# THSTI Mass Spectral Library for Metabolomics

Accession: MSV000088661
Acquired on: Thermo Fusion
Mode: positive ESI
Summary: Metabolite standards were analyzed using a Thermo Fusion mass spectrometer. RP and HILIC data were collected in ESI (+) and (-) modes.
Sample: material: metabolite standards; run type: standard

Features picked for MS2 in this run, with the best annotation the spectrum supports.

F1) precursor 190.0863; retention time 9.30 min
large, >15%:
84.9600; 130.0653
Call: Likely formula C11H11NO2 ([M+H]+, ion C11H12NO2+).
Ranked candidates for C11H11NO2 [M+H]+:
  34% Indole-3-propionic acid, O=C(O)CCc1c[nH]c2ccccc12
  66% none of these
Peaks:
  130.0653: C9H8N+ (loss of C2H4O2)

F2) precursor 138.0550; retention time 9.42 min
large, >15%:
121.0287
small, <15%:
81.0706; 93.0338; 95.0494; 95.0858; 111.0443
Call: Composition C7H8NO2+; not identified further.
Peaks:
  93.0338: C6H5O+ (loss of CH3NO)
  95.0494: C6H7O+ (loss of HNCO)
  111.0443: C6H7O2+ (loss of HCN)
  121.0287: C7H5O2+ (loss of NH3)

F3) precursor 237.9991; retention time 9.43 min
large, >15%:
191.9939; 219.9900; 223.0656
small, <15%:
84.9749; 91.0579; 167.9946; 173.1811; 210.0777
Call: Likely formula C10H7NO2S2 ([M+H]+, ion C10H8NO2S2+).
Ranked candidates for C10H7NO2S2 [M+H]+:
  14% 3-(2-sulfanylidene-1,3-benzothiazol-3-yl)prop-2-enoic acid, O=C(O)C=Cn1c(=S)sc2ccccc21
  86% none of these
Peaks:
  84.9749: C3HOS+
  167.9946: C7H6NS2+ (loss of C3H2O2)
  191.9939: C9H6NS2+ (loss of CH2O2)
  219.9900: C10H6NOS2+ (loss of H2O)

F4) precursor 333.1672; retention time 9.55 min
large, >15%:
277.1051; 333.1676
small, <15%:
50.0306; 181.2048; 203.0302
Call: Composition C17H26NaO5+; not identified further.
Peaks:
  277.1051: C13H18NaO5+ (loss of C4H8)
  333.1676: precursor

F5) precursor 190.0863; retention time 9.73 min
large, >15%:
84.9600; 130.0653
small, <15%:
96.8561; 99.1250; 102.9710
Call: Likely formula C11H11NO2 ([M+H]+, ion C11H12NO2+).
Ranked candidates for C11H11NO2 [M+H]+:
  21% Indole-3-propionic acid, O=C(O)CCc1c[nH]c2ccccc12
  79% none of these
Peaks:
  130.0653: C9H8N+ (loss of C2H4O2)

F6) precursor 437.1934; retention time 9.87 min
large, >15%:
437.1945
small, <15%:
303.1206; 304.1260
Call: Likely formula C24H30O6 ([M+Na]+, ion C24H30NaO6+).
Ranked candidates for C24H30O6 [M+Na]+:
  23% Dimethyldibenzylidene sorbitol, Cc1ccc(C2OC3COC(c4ccc(C)c(C)c4)OC3C(C(O)CO)O2)cc1C
  5% CCc1ccc(C2OC3COC(c4ccc(CC)cc4)OC3C(C(O)CO)O2)cc1
  5% Cc1ccc(C2OC3COC(c4ccc(C)cc4C)OC3C(C(O)CO)O2)c(C)c1
  4% Cc1ccc(C2OCC(C3OC(c4ccc(C)c(C)c4)OC3C(O)CO)O2)cc1C
  63% none of these
Peaks:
  303.1206: C15H20NaO5+
  437.1945: precursor
